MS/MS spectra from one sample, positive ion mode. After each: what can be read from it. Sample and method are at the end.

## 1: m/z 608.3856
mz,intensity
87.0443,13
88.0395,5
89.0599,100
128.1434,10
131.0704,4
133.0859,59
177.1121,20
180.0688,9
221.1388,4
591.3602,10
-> Ion formula C26H58NO14+; adduct and structure open. Confidence 0.99. RT 3.5 min.
Fragment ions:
- 87.0443: C4H7O2+
- 89.0599: C4H9O2+
- 131.0704: C6H11O3+
- 133.0859: C6H13O3+
- 177.1121: C8H17O4+
- 221.1388: C10H21O5+
- 591.3602: C26H55O14+

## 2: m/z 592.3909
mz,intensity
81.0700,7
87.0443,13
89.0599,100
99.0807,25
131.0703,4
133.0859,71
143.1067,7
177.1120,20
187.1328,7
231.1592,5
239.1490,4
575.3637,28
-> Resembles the [M+NH4]+ spectrum of dodecaethylene glycol (OCCOCCOCCOCCOCCOCCOCCOCCOCCOCCOCCOCCO, m/z 564.3590); the precursor differs by +C2H4. Ion C26H58NO13+, neutral C26H54O13. The formula is firmer than the structure. RT 3.5 min.
Fragment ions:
- 87.0443: C4H7O2+
- 89.0599: C4H9O2+
- 131.0703: C6H11O3+
- 133.0859: C6H13O3+
- 177.1120: C8H17O4+
- 575.3637: C26H55O13+

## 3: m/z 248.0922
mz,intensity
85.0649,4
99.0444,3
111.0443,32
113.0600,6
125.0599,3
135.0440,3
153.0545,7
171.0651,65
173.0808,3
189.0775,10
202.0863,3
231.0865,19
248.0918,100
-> Formula C13H13NO4 ([M+H]+), rings plus double bonds: 8. No structure assigned. RT 3.5 min.
Fragment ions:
- 85.0649: C5H9O+
- 99.0444: C5H7O2+
- 111.0443: C6H7O2+
- 113.0600: C6H9O2+
- 125.0599: C7H9O2+
- 135.0440: C8H7O2+
- 153.0545: C8H9O3+
- 171.0651: C8H11O4+
- 189.0775: C11H11NO2+•
- 202.0863: C12H12NO2+
- 248.0918: C13H14NO4+ precursor

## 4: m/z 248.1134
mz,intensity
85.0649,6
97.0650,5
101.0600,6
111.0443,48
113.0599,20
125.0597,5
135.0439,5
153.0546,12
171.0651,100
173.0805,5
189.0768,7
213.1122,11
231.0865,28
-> Ion C10H18NO6+, likely [M+NH4]+ of C10H14O6; structure open. Confidence 0.99. RT 3.6 min.
Fragment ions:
- 85.0649: C5H9O+
- 97.0650: C6H9O+
- 101.0600: C5H9O2+
- 111.0443: C6H7O2+
- 113.0599: C6H9O2+
- 125.0597: C7H9O2+
- 135.0439: C8H7O2+
- 153.0546: C8H9O3+
- 171.0651: C8H11O4+
- 173.0805: C8H13O4+
- 189.0768: C8H13O5+
- 231.0865: C10H15O6+

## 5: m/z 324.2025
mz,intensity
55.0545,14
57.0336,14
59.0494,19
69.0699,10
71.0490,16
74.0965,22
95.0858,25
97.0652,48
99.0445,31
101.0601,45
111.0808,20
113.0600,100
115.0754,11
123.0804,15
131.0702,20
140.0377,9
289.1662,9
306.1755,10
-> Ion formula C14H30NO7+; adduct and structure open. Confidence 0.93. RT 3.7 min.
Fragment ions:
- 55.0545: C4H7+
- 57.0336: C3H5O+
- 59.0494: C3H7O+
- 69.0699: C5H9+
- 71.0490: C4H7O+
- 95.0858: C7H11+
- 97.0652: C6H9O+
- 99.0445: C5H7O2+
- 101.0601: C5H9O2+
- 111.0808: C7H11O+
- 113.0600: C6H9O2+
- 115.0754: C6H11O2+
- 123.0804: C8H11O+
- 131.0702: C6H11O3+
- 289.1662: C14H25O6+

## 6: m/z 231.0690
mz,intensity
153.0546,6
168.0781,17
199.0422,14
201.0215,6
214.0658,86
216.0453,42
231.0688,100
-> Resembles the [M+H]+ spectrum of Tolmesoxide (COc1cc(C)c([S+](C)[O-])cc1OC, m/z 215.0736); the precursor differs by +O. Formula C10H14O4S, [M+H]+. Treat the relationship as a lead only. RT 3.7 min.
Fragment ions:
- 153.0546: C8H9O3+
- 168.0781: C9H12O3+•
- 199.0422: C9H11O3S+
- 201.0215: C8H9O4S+
- 214.0658: C10H14O3S+•
- 216.0453: C9H12O4S+•
- 231.0688: C10H15O4S+ precursor

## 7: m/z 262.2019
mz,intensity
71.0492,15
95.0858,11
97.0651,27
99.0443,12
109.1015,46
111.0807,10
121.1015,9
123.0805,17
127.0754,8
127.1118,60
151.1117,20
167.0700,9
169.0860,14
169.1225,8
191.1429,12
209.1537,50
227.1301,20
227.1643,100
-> Ion C13H28NO4+, likely [M+NH4]+ of C13H24O4; structure open. Confidence 0.94. RT 3.7 min.
Fragment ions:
- 71.0492: C4H7O+
- 95.0858: C7H11+
- 97.0651: C6H9O+
- 99.0443: C5H7O2+
- 109.1015: C8H13+
- 111.0807: C7H11O+
- 121.1015: C9H13+
- 123.0805: C8H11O+
- 127.0754: C7H11O2+
- 127.1118: C8H15O+
- 151.1117: C10H15O+
- 169.1225: C10H17O2+
- 191.1429: C13H19O+
- 209.1537: C13H21O2+
- 227.1643: C13H23O3+
Structure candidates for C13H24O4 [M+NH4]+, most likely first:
- 11% CC(=O)CCC(O)C1(C)CCC(C(C)(C)O)O1
- 89% none of these

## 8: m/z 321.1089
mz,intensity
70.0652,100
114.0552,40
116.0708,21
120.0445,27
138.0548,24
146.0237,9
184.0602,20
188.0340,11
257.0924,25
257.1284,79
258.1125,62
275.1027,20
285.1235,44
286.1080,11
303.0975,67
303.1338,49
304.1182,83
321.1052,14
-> Ion C15H17N2O6+, likely [M+H]+ of C15H16N2O6; structure open. Confidence 0.98. RT 3.7 min.
Fragment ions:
- 70.0652: C4H8N+
- 114.0552: C5H8NO2+
- 116.0708: C5H10NO2+
- 120.0445: C7H6NO+
- 138.0548: C7H8NO2+
- 184.0602: C8H10NO4+
- 188.0340: C10H6NO3+
- 257.0924: C14H13N2O3+
- 275.1027: C14H15N2O4+
- 303.0975: C15H15N2O5+
- 321.1052: C15H17N2O6+ precursor
Structure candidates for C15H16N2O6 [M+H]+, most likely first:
- 21% O=C(CC(=O)N1CCCC1C(=O)O)Nc1ccccc1C(=O)O (in silico)
- 79% none of these

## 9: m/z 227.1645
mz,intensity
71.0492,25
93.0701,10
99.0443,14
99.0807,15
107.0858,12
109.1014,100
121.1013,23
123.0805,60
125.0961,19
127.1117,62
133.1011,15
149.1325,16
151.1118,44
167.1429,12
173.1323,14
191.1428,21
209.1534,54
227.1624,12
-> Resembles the [M+H]+ spectrum of 7-methylidene-10-oxo-4-propan-2-ylundec-5-enoic acid (C=C(C=CC(CCC(=O)O)C(C)C)CCC(C)=O, m/z 253.1798); the precursor differs by -C2H2. Likely C13H22O3, observed as [M+H]+. The link is tentative. RT 3.8 min.
Fragment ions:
- 71.0492: C4H7O+
- 93.0701: C7H9+
- 99.0443: C5H7O2+
- 107.0858: C8H11+
- 109.1014: C8H13+
- 121.1013: C9H13+
- 123.0805: C8H11O+
- 127.1117: C8H15O+
- 133.1011: C10H13+
- 149.1325: C11H17+
- 151.1118: C10H15O+
- 167.1429: C11H19O+
- 173.1323: C13H17+
- 191.1428: C13H19O+
- 209.1534: C13H21O2+
- 227.1624: C13H23O3+ precursor

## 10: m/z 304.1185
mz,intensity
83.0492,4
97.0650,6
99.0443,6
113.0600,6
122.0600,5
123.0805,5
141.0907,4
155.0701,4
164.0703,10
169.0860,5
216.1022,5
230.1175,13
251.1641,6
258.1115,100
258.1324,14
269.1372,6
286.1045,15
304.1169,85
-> Ion formula C16H18NO5+; adduct and structure open. Confidence 1.00. RT 3.9 min.
Fragment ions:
- 83.0492: C5H7O+
- 97.0650: C6H9O+
- 99.0443: C5H7O2+
- 113.0600: C6H9O2+
- 122.0600: C7H8NO+
- 123.0805: C8H11O+
- 141.0907: C8H13O2+
- 155.0701: C8H11O3+
- 164.0703: C9H10NO2+
- 169.0860: C9H13O3+
- 216.1022: C13H14NO2+
- 230.1175: C14H16NO2+
- 258.1115: C15H16NO3+
- 304.1169: C16H18NO5+ precursor

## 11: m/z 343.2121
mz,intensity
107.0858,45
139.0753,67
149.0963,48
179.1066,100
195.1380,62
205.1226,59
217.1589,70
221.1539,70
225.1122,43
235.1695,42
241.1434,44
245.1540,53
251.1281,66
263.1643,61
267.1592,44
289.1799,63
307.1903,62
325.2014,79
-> Ion formula C18H31O6+; adduct and structure open. Confidence 1.00. RT 4.1 min.
Fragment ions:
- 107.0858: C8H11+
- 139.0753: C8H11O2+
- 149.0963: C10H13O+
- 179.1066: C11H15O2+
- 195.1380: C12H19O2+
- 217.1589: C15H21O+
- 221.1539: C14H21O2+
- 225.1122: C12H17O4+
- 235.1695: C15H23O2+
- 241.1434: C13H21O4+
- 245.1540: C16H21O2+
- 263.1643: C16H23O3+
- 267.1592: C15H23O4+
- 289.1799: C18H25O3+
- 307.1903: C18H27O4+
- 325.2014: C18H29O5+

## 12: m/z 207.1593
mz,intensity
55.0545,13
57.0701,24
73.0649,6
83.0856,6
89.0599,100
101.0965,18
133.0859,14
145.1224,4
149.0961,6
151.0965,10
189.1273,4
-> Ion formula C10H23O4+; adduct and structure open. Likely class: Organooxygen compounds. Confidence 1.00. RT 4.2 min.
Fragment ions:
- 55.0545: C4H7+
- 57.0701: C4H9+
- 73.0649: C4H9O+
- 83.0856: C6H11+
- 89.0599: C4H9O2+
- 101.0965: C6H13O+
- 133.0859: C6H13O3+
- 145.1224: C8H17O2+
- 151.0965: C6H15O4+

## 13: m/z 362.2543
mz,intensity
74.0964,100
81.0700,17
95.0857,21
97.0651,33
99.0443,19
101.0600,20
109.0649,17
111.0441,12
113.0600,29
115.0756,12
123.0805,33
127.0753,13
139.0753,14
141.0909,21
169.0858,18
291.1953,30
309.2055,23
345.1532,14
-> Ion formula C18H36NO6+; adduct and structure open. Confidence 1.00. RT 4.2 min.
Fragment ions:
- 81.0700: C6H9+
- 95.0857: C7H11+
- 97.0651: C6H9O+
- 99.0443: C5H7O2+
- 101.0600: C5H9O2+
- 109.0649: C7H9O+
- 111.0441: C6H7O2+
- 113.0600: C6H9O2+
- 115.0756: C6H11O2+
- 123.0805: C8H11O+
- 127.0753: C7H11O2+
- 139.0753: C8H11O2+
- 141.0909: C8H13O2+
- 169.0858: C9H13O3+
- 291.1953: C18H27O3+
- 309.2055: C18H29O4+

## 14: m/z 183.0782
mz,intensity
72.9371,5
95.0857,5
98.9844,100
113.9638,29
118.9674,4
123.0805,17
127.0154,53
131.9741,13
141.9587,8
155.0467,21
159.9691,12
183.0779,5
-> C6H15O4P, seen as [M+H]+; assigned to Triethyl phosphate, CCOP(=O)(OCC)OCC. Likely class: Organic phosphoric acids and derivatives. Confidence 0.95. RT 4.3 min.
Fragment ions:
- 98.9844: H4O4P+
- 127.0154: C2H8O4P+
- 155.0467: C4H12O4P+
- 183.0779: C6H16O4P+ precursor
Structure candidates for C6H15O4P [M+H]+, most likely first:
- 95% Triethyl phosphate, CCOP(=O)(OCC)OCC
- 5% none of these

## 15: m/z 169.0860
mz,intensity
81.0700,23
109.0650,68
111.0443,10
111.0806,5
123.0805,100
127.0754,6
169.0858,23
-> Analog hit: FA 9:2 | [M+H]+ | delta +13.9793 | +O -H2. Likely C9H12O3, observed as [M+H]+. The formula is firmer than the structure. RT 4.3 min.
Fragment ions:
- 81.0700: C6H9+
- 109.0650: C7H9O+
- 111.0443: C6H7O2+
- 111.0806: C7H11O+
- 123.0805: C8H11O+
- 169.0858: C9H13O3+ precursor

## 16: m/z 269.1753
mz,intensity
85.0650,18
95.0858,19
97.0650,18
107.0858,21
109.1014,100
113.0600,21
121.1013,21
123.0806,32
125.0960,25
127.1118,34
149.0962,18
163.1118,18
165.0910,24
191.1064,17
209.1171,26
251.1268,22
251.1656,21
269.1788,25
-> Ion formula C15H25O4+; adduct and structure open. Confidence 1.00. RT 4.3 min.
Fragment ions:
- 85.0650: C5H9O+
- 95.0858: C7H11+
- 97.0650: C6H9O+
- 107.0858: C8H11+
- 109.1014: C8H13+
- 113.0600: C6H9O2+
- 121.1013: C9H13+
- 123.0806: C8H11O+
- 125.0960: C8H13O+
- 127.1118: C8H15O+
- 149.0962: C10H13O+
- 163.1118: C11H15O+
- 165.0910: C10H13O2+
- 191.1064: C12H15O2+
- 209.1171: C12H17O3+
- 251.1656: C15H23O3+

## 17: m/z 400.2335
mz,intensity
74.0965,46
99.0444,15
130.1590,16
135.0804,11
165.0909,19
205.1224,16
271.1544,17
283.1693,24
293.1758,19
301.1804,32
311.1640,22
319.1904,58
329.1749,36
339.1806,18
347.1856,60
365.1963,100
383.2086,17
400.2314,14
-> Ion formula C20H34NO7+; adduct and structure open. Confidence 0.94. RT 4.4 min.
Fragment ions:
- 99.0444: C5H7O2+
- 135.0804: C9H11O+
- 165.0909: C10H13O2+
- 205.1224: C13H17O2+
- 271.1544: C14H23O5+
- 283.1693: C19H23O2+
- 293.1758: C17H25O4+
- 301.1804: C19H25O3+
- 311.1640: C20H23O3+
- 319.1904: C19H27O4+
- 329.1749: C20H25O4+
- 339.1806: C18H27O6+
- 347.1856: C20H27O5+
- 365.1963: C20H29O6+
- 383.2086: C20H31O7+
- 400.2314: C20H34NO7+ precursor

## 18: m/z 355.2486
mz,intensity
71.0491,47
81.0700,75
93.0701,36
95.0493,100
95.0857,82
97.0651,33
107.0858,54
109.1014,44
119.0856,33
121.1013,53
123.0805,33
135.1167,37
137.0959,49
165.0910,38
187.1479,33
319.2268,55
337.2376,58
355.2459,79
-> Ion formula C20H35O5+; adduct and structure open. Confidence 1.00. RT 4.5 min.
Fragment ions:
- 71.0491: C4H7O+
- 81.0700: C6H9+
- 93.0701: C7H9+
- 95.0493: C6H7O+
- 95.0857: C7H11+
- 97.0651: C6H9O+
- 107.0858: C8H11+
- 109.1014: C8H13+
- 119.0856: C9H11+
- 121.1013: C9H13+
- 123.0805: C8H11O+
- 135.1167: C10H15+
- 137.0959: C9H13O+
- 165.0910: C10H13O2+
- 187.1479: C14H19+
- 319.2268: C20H31O3+
- 337.2376: C20H33O4+
- 355.2459: C20H35O5+ precursor

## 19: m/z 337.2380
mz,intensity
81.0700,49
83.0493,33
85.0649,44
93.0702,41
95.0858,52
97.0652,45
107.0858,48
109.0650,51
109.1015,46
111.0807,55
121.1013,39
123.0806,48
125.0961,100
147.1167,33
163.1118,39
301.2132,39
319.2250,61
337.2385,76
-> Ion formula C20H33O4+; adduct and structure open. Confidence 1.00. RT 4.5 min.
Fragment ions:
- 81.0700: C6H9+
- 83.0493: C5H7O+
- 85.0649: C5H9O+
- 93.0702: C7H9+
- 95.0858: C7H11+
- 97.0652: C6H9O+
- 107.0858: C8H11+
- 109.0650: C7H9O+
- 109.1015: C8H13+
- 111.0807: C7H11O+
- 121.1013: C9H13+
- 123.0806: C8H11O+
- 125.0961: C8H13O+
- 147.1167: C11H15+
- 163.1118: C11H15O+
- 319.2250: C20H31O3+
- 337.2385: C20H33O4+ precursor

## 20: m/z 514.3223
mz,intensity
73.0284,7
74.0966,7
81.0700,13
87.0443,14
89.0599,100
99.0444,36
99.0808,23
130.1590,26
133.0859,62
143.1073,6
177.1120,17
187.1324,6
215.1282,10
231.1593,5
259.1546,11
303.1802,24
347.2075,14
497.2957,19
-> Ion formula C23H48NO11+; adduct and structure open. Confidence 0.99. RT 4.6 min.
Fragment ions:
- 73.0284: C3H5O2+
- 81.0700: C6H9+
- 87.0443: C4H7O2+
- 89.0599: C4H9O2+
- 99.0444: C5H7O2+
- 99.0808: C6H11O+
- 133.0859: C6H13O3+
- 143.1073: C8H15O2+
- 177.1120: C8H17O4+
- 187.1324: C10H19O3+
- 215.1282: C11H19O4+
- 231.1593: C12H23O4+
- 259.1546: C13H23O5+
- 497.2957: C23H45O11+

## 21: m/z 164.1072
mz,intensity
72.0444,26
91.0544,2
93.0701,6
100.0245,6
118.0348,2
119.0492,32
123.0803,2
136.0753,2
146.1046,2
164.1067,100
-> Ion C10H14NO+, likely [M+H]+ of C10H13NO; structure open. Confidence 0.96. RT 4.6 min.
Fragment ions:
- 72.0444: C3H6NO+
- 91.0544: C7H7+
- 93.0701: C7H9+
- 119.0492: C8H7O+
- 123.0803: C8H11O+
- 136.0753: C8H10NO+
- 164.1067: C10H14NO+ precursor
Structure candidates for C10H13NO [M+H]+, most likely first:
- 9% N,N,4-trimethylbenzamide, Cc1ccc(C(=O)N(C)C)cc1
- 8% n,n,3-trimethylbenzamide, Cc1cccc(C(=O)N(C)C)c1
- 4% N,N-dimethylcyclohepta-2,4,6-triene-1-carboxamide, CN(C)C(=O)C1C=CC=CC=C1
- 79% none of these

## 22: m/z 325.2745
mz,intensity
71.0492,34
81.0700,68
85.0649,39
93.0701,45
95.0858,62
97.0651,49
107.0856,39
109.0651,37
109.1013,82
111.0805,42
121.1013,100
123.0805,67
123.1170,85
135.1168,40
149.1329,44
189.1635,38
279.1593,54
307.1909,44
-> Ion formula C20H37O3+; adduct and structure open. Confidence 0.99. RT 4.7 min.
Fragment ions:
- 71.0492: C4H7O+
- 81.0700: C6H9+
- 85.0649: C5H9O+
- 93.0701: C7H9+
- 95.0858: C7H11+
- 97.0651: C6H9O+
- 107.0856: C8H11+
- 109.0651: C7H9O+
- 109.1013: C8H13+
- 111.0805: C7H11O+
- 121.1013: C9H13+
- 123.0805: C8H11O+
- 123.1170: C9H15+
- 135.1168: C10H15+
- 149.1329: C11H17+

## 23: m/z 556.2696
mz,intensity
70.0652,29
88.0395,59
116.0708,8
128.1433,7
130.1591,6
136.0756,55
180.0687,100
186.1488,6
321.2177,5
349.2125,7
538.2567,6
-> Ion C26H42N3O8S+, likely [M+H]+ of C26H41N3O8S; structure open. Confidence 0.99. RT 4.8 min.
Fragment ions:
- 70.0652: C4H8N+
- 88.0395: C3H6NO2+
- 116.0708: C5H10NO2+
- 128.1433: C8H18N+
- 130.1591: C8H20N+
- 136.0756: C8H10NO+
- 180.0687: C6H14NO3S+
- 186.1488: C10H20NO2+
- 321.2177: C18H29N2O3+
- 349.2125: C19H29N2O4+
- 538.2567: C26H40N3O7S+
Structure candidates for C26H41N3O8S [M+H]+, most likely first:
- 14% CCCCCCCC(NC=O)C(O)C(=O)NC(Cc1ccc(O)cc1)C(=O)N(C)C(CC[S+](C)[O-])C(=O)O (in silico)
- 86% none of these

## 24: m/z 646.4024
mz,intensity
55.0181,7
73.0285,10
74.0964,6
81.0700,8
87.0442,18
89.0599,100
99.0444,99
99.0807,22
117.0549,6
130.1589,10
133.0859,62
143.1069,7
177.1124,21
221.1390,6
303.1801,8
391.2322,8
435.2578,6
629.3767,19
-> Ion C29H60NO14+, likely [M+NH4]+ of C29H56O14; structure open. Likely class: Carboxylic acids and derivatives. Confidence 0.97. RT 4.8 min.
Fragment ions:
- 55.0181: C3H3O+
- 73.0285: C3H5O2+
- 81.0700: C6H9+
- 87.0442: C4H7O2+
- 89.0599: C4H9O2+
- 99.0444: C5H7O2+
- 99.0807: C6H11O+
- 117.0549: C5H9O3+
- 133.0859: C6H13O3+
- 143.1069: C8H15O2+
- 177.1124: C8H17O4+
- 221.1390: C10H21O5+
- 303.1801: C15H27O6+
- 629.3767: C29H57O14+
Structure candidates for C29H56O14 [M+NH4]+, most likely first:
- 21% C#CCOCCOCCOCCOCCOCCOCCOCCOCCOCCOCCOCCOCCOCCO
- 79% none of these

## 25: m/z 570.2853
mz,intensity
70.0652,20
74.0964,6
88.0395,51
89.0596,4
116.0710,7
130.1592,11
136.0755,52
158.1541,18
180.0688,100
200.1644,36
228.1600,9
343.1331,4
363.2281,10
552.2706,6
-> Ion C27H44N3O8S+, likely [M+H]+ of C27H43N3O8S; structure open. Confidence 0.97. RT 4.8 min.
Fragment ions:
- 70.0652: C4H8N+
- 74.0964: C4H12N+
- 88.0395: C3H6NO2+
- 116.0710: C5H10NO2+
- 130.1592: C8H20N+
- 136.0755: C8H10NO+
- 158.1541: C9H20NO+
- 180.0688: C6H14NO3S+
- 200.1644: C11H22NO2+
- 228.1600: C12H22NO3+
- 343.1331: C15H23N2O5S+
- 363.2281: C20H31N2O4+
- 552.2706: C27H42N3O7S+

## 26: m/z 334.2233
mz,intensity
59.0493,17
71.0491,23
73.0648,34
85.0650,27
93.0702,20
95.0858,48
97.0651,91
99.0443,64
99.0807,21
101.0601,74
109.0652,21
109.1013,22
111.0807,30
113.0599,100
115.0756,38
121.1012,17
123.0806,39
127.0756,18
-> Ion C16H32NO6+, likely [M+NH4]+ of C16H28O6; structure open. Confidence 0.95. RT 5.0 min.
Fragment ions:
- 59.0493: C3H7O+
- 71.0491: C4H7O+
- 73.0648: C4H9O+
- 85.0650: C5H9O+
- 93.0702: C7H9+
- 95.0858: C7H11+
- 97.0651: C6H9O+
- 99.0443: C5H7O2+
- 99.0807: C6H11O+
- 101.0601: C5H9O2+
- 109.0652: C7H9O+
- 109.1013: C8H13+
- 111.0807: C7H11O+
- 113.0599: C6H9O2+
- 115.0756: C6H11O2+
- 121.1012: C9H13+
- 123.0806: C8H11O+
- 127.0756: C7H11O2+

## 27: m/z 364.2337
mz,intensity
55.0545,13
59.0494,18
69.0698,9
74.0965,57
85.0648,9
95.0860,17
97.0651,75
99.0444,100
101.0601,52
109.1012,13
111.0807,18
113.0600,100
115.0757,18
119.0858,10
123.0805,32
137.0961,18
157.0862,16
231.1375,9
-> Ion formula C17H34NO7+; adduct and structure open. Confidence 0.99. RT 5.0 min.
Fragment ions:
- 55.0545: C4H7+
- 59.0494: C3H7O+
- 69.0698: C5H9+
- 85.0648: C5H9O+
- 95.0860: C7H11+
- 97.0651: C6H9O+
- 99.0444: C5H7O2+
- 101.0601: C5H9O2+
- 109.1012: C8H13+
- 111.0807: C7H11O+
- 113.0600: C6H9O2+
- 115.0757: C6H11O2+
- 119.0858: C9H11+
- 123.0805: C8H11O+
- 137.0961: C9H13O+
- 157.0862: C8H13O3+
- 231.1375: C15H19O2+

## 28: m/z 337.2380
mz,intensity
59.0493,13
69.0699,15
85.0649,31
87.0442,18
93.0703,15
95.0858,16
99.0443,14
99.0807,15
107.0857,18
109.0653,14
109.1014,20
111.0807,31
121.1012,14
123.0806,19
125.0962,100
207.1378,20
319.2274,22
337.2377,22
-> Ion formula C20H33O4+; adduct and structure open. Confidence 1.00. RT 5.2 min.
Fragment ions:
- 59.0493: C3H7O+
- 69.0699: C5H9+
- 85.0649: C5H9O+
- 87.0442: C4H7O2+
- 93.0703: C7H9+
- 95.0858: C7H11+
- 99.0443: C5H7O2+
- 99.0807: C6H11O+
- 107.0857: C8H11+
- 109.0653: C7H9O+
- 109.1014: C8H13+
- 111.0807: C7H11O+
- 121.1012: C9H13+
- 123.0806: C8H11O+
- 125.0962: C8H13O+
- 207.1378: C13H19O2+
- 319.2274: C20H31O3+
- 337.2377: C20H33O4+ precursor

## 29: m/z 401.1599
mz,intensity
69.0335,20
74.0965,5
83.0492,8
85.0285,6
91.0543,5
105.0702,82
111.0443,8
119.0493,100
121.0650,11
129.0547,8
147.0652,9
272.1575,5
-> Ion C22H25O7+, likely [M+H]+ of C22H24O7; structure open. Confidence 0.82. RT 5.4 min.
Fragment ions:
- 69.0335: C4H5O+
- 83.0492: C5H7O+
- 85.0285: C4H5O2+
- 91.0543: C7H7+
- 105.0702: C8H9+
- 111.0443: C6H7O2+
- 119.0493: C8H7O+
- 121.0650: C8H9O+
- 129.0547: C6H9O3+
- 147.0652: C6H11O4+
Structure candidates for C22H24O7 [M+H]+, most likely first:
- 7% Cc1ccc(C(=O)OC2OC3COC(c4ccc(C)cc4)OC3C(O)C2O)cc1
- 6% Cc1ccc(C2OC3COC(c4ccc(C=O)cc4)OC3C(C(O)CO)O2)cc1 (in silico)
- 87% none of these

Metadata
Species named by the depositors: Cyanobacteria
Instrument: Q Exactive
Preparation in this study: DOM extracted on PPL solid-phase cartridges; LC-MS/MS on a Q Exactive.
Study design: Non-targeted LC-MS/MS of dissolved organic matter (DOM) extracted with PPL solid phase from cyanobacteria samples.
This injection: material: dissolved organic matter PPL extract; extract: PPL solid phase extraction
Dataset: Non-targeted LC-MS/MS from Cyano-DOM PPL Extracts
